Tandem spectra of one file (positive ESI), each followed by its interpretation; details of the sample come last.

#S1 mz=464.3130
57.0703 3
58.0658 3
67.0545 3
69.0701 7 C5H9+
81.0698 15 C6H9+
84.0804 10 C5H10N+
93.8883 3
95.0855 13 C7H11+
97.1011 3
98.9841 3
109.1010 4
155.0097 5 C3H8O5P+
292.2992 100 C20H38N+
293.3041 7
310.3097 73 C20H40NO+
311.3130 5
446.3018 23 C23H45NO5P+ (loss of H2O)
464.3141 25 C23H47NO6P+ precursor
Result: Likely formula C23H46NO6P ([M+H]+, ion C23H47NO6P+). Likely class: Glycerophospholipids. (p = 0.97). Eluted at 6.5 min.
Ranked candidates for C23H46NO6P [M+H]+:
  CCCCCC=CCC=CCCCCCCCCNCCOP(=O)(O)OCC(O)CO (in silico): 0.13
  not listed: 0.87

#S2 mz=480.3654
51.0678 1
56.0154 1
163.1040 2
292.2239 30 C16H31NNaO2+
480.3655 100 C26H51NNaO5+ precursor
Result: Ion formula C26H51NNaO5+; adduct and structure open. (p = 0.92). Eluted at 7.4 min.

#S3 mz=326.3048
59.0137 3 C2H3O2+
60.0448 69 C2H6NO+
67.0545 10 C5H7+
70.0657 4 C4H8N+
81.0700 26 C6H9+
83.0855 6 C6H11+
84.0446 5 C4H6NO+
95.0157 22
95.0854 24 C7H11+
97.1010 4 C7H13+
109.1009 7 C8H13+
116.1185 4
137.1326 4 C10H17+
175.8233 4
266.2833 25 C18H36N+ (loss of C2H4O2)
284.2948 10 C18H38NO+ (loss of C2H2O)
308.2941 8 C20H38NO+ (loss of H2O)
326.3048 100 C20H40NO2+ precursor
Result: Ion formula C20H40NO2+; adduct and structure open. (p = 1.00). Eluted at 7.0 min.

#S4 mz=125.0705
57.9351 2
83.0604 25 C4H7N2+ (loss of C2H2O)
84.0445 38 C4H6NO+ (loss of C2H3N)
84.0555 8
107.0603 6 C6H7N2+ (loss of H2O)
116.9716 9
125.0709 100 C6H9N2O+ precursor
Result: Ion formula C6H9N2O+; adduct and structure open. (p = 0.99). Eluted at 11.7 min.

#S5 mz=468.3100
60.0811 6 C3H10N+
86.0965 21 C5H12N+
104.1069 91 C5H14NO+
105.1103 2
124.9999 5 C2H6O4P+
184.0732 100 C5H15NO4P+
285.2422 2 C17H33O3+
450.3001 3
468.3083 9 C22H47NO7P+ precursor
Result: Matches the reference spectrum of LPC 14:0: C22H47NO7P, ion [M]+. Eluted at 5.6 min.

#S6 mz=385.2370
97.0653 3 C6H9O+
119.0862 4 C9H11+
173.0969 12 C12H13O+
183.1161 5 C14H15+
187.1115 4 C13H15O+
195.1179 5
207.1178 6
216.1154 7
229.1228 4 C15H17O2+
255.9634 3
323.2014 5 C22H27O2+ (loss of C2H6O2)
367.2275 31 C24H31O3+ (loss of H2O)
385.2371 100 C24H33O4+ precursor
Result: Ion formula C24H33O4+; adduct and structure open. (p = 0.99). Eluted at 4.9 min.
Ranked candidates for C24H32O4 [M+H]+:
  CC(CCC(=O)O)C1CCC2C3C=CC4=CC(=O)CCC4(C)C3CC(=O)C12C: 0.20
  CC(=O)CCC1(O)CCC2C3C4CC4C4=CC(=O)CCC4(C)C34OC4CC21C: 0.11
  not listed: 0.69

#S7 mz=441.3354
81.0699 18 C6H9+
95.0853 31 C7H11+
107.0854 9 C8H11+
109.1013 9 C8H13+
119.0854 17 C9H11+
121.1011 20 C9H13+
145.1010 19 C11H13+
147.1166 18 C11H15+
149.1321 8 C11H17+
159.1168 17 C12H15+
161.1326 15 C12H17+
175.1480 18 C13H19+
177.1635 34 C13H21+
187.1478 67 C14H19+
189.1639 23 C14H21+
201.1633 29 C15H21+
203.1792 10 C15H23+
233.1535 100 C15H21O2+
247.1688 9 C16H23O2+
299.2570 9 C18H35O3+
300.2604 25
441.3375 9 C29H45O3+ precursor
Result: Ion formula C29H45O3+; adduct and structure open. (p = 1.00). Eluted at 5.8 min.

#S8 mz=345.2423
81.0699 13 C6H9+
93.0698 12 C7H9+
105.0699 42 C8H9+
107.0854 32 C8H11+
121.1014 31 C9H13+
133.1010 37 C10H13+
145.1012 30 C11H13+
147.1168 37 C11H15+
157.1014 13 C12H13+
159.1168 80 C12H15+
161.1326 40 C12H17+
173.1324 29 C13H17+
199.1482 25 C15H19+
251.1795 12 C19H23+ (loss of C3H10O3)
253.1946 84 C19H25+ (loss of C3H8O3)
271.2047 44 C19H27O+ (loss of C3H6O2)
281.2274 12
299.2369 29 C21H31O+ (loss of CH2O2)
309.2205 13 C22H29O+ (loss of 2 H2O)
327.2313 100 C22H31O2+ (loss of H2O)
328.2363 28
345.2431 76 C22H33O3+ precursor
Result: Ion formula C22H33O3+; adduct and structure open. (p = 1.00). Eluted at 4.2 min.
Ranked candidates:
  Dinorhyocholic acid, CC(C(=O)O)C1CCC2C3C(O)C(O)C4CC(O)CCC4(C)C3CCC12C as [M+H-2H2O]+: 0.17
  CC1C(=O)OC2CC3C4CCC5CC6OC6CC5(C)C4CCC3(C)C21 as [M+H]+: 0.09
  CC1C(=O)OC2CC3C4CCC5CC(O)C(O)CC5(C)C4CCC3(C)C21 as [M+H-H2O]+: 0.07
  CC(C(=O)O)C1CCC2C3CC(=O)C45CC4CCC5(C)C3CCC12C as [M+H]+: 0.04
  CC1C(=O)OC2CC3C4CCC5CC(=O)CCC5(C)C4CCC3(C)C21 as [M+H]+: 0.04
  not listed: 0.59

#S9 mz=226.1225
78.0294 2
90.9766 14
91.0542 100 C7H7+
126.0548 3
131.1617 2
148.0754 5 C9H10NO+ (loss of C6H6)
181.1008 4 C14H13+ (loss of CH3NO)
184.9472 2
226.1227 12 C15H16NO+ precursor
Result: Ion formula C15H16NO+; adduct and structure open. (p = 1.00). Eluted at 5.1 min.

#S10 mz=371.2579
93.0698 9 C7H9+
104.9378 7
111.0801 7
114.1299 7
124.9076 6
147.1173 7 C11H15+
157.1012 8 C12H13+
197.1317 10 C15H17+
199.1478 9 C15H19+
211.1471 8 C16H19+
218.9403 7
229.1585 5 C16H21O+
233.1612 6
241.1584 7 C17H21O+
287.8364 5
317.2268 11 C24H29+ (loss of 3 H2O)
335.2375 41 C24H31O+ (loss of 2 H2O)
353.2474 100 C24H33O2+ (loss of H2O)
354.2529 10
371.2568 100 C24H35O3+ precursor
Result: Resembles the [M+H-H2O]+ spectrum of 12-Ketolithocholic acid (CC(CCC(=O)O)C1CCC2C3CCC4CC(O)CCC4(C)C3CC(=O)C12C, m/z 373.2737); the precursor differs by -H2. 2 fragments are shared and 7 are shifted. That gives C24H35O3+. The scaffold is a hypothesis. Eluted at 4.6 min.

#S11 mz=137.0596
63.0371 2
65.9915 2
67.0546 3 C5H7+ (loss of C3H2O2)
79.0545 4 C6H7+ (loss of C2H2O2)
81.0172 2
81.0700 14 C6H9+ (loss of C2O2)
95.0856 3
109.0651 16 C7H9O+ (loss of CO)
114.9703 3
122.0355 2 C7H6O2+•
137.0596 100 C8H9O2+ precursor
Result: Ion formula C8H9O2+; adduct and structure open. (p = 1.00). Eluted at 4.1 min.

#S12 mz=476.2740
57.0705 3
120.9663 17
123.8835 4
195.0034 15 C3H9NaO6P+
214.8324 4
313.2720 39
415.2205 28 C19H37NaO6P+ (loss of C2H7NO)
433.2316 100 C19H39NaO7P+ (loss of C2H5N)
434.2370 7
476.2773 8 C21H44NNaO7P+ precursor
Result: C21H44NO7P, seen as [M+Na]+: LPE 16:0. Belongs to lysophosphatidylethanolamine. Eluted at 6.2 min.

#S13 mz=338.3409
55.0548 13 C4H7+
57.0704 44 C4H9+
67.0545 13 C5H7+
69.0700 55 C5H9+
71.0858 37 C5H11+
81.0700 37 C6H9+
83.0855 75 C6H11+
95.0854 36 C7H11+
97.0649 12 C6H9O+
97.1012 72 C7H13+
100.0754 12 C5H10NO+
109.1010 27 C8H13+
111.0805 11 C7H11O+
111.1166 26 C8H15+
114.0910 25 C6H12NO+
121.1008 15 C9H13+
125.0959 11 C8H13O+
135.1169 27 C10H15+
149.1321 25 C11H17+
303.3036 35 C22H39+ (loss of H2O + NH3)
321.3156 40 C22H41O+ (loss of NH3)
338.3416 100 C22H44NO+ precursor
Result: Lipid FA 22:1 amide (C22H43NO, [M+H]+), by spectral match. Eluted at 9.1 min.

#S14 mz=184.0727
60.0811 13 C3H10N+
79.0804 2
84.9597 10
86.0964 71 C5H12N+ (loss of H3PO4)
90.9295 2
118.9672 16
120.9643 4
124.9996 49 C2H6O4P+ (loss of C3H9N)
143.9961 3
150.9571 3
184.0731 100 C5H15NO4P+ precursor
Result: Ion formula C5H15NO4P+; adduct and structure open. Likely class: Organonitrogen compounds. (p = 1.00). Eluted at 6.0 min.

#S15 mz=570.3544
86.0966 17 C5H12N+
104.1068 100 C5H14NO+
125.0000 10 C2H6O4P+
147.0963 7
184.0733 96 C5H15NO4P+
329.7805 8
362.3521 9
416.3190 8
Result: LPC 22:5, C30H52NO7P, [M+H]+; lysophosphatidylcholine by its class-specific fragments. Double-bond position and branching are not determined. Eluted at 6.2 min.

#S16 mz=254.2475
86.0598 5 C4H8NO+
100.0756 20 C5H10NO+
110.1011 3
122.9615 3
209.1155 5
254.2476 100 C16H32NO+ precursor
Result: Ion formula C16H32NO+; adduct and structure open. (p = 0.99). Eluted at 5.2 min.

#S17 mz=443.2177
69.9906 2
95.9092 2
137.0592 4
145.0283 31 C9H5O2+
177.0546 100 C10H9O3+
250.1428 6 C14H20NO3+
267.1697 41 C14H23N2O3+
376.2603 3
413.0988 3
Result: Ion formula C24H31N2O6+; adduct and structure open. (p = 0.95). Eluted at 3.6 min.

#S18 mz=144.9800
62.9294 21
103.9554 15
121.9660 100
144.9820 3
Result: Not annotated. Eluted at 9.2 min.

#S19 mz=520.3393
86.0962 5 C5H12N+
104.1069 27 C5H14NO+
107.0868 3
184.0733 33 C5H15NO4P+
479.3122 100 C24H48O7P+ (loss of C2H3N)
480.3160 17
520.3406 4 C26H51NO7P+ precursor
Result: Ion formula C26H51NO7P+; adduct and structure open. Likely class: Glycerophospholipids. (p = 0.95). Eluted at 6.1 min.

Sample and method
Organism or sample type: Rattus norvegicus
Acquired on: Q Exactive
Setting: site MI
Extract: 50% MeOH
Method: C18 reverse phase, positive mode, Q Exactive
Material: cecum
Study: CMI - SEED - Cecum Metabolomics
Accession: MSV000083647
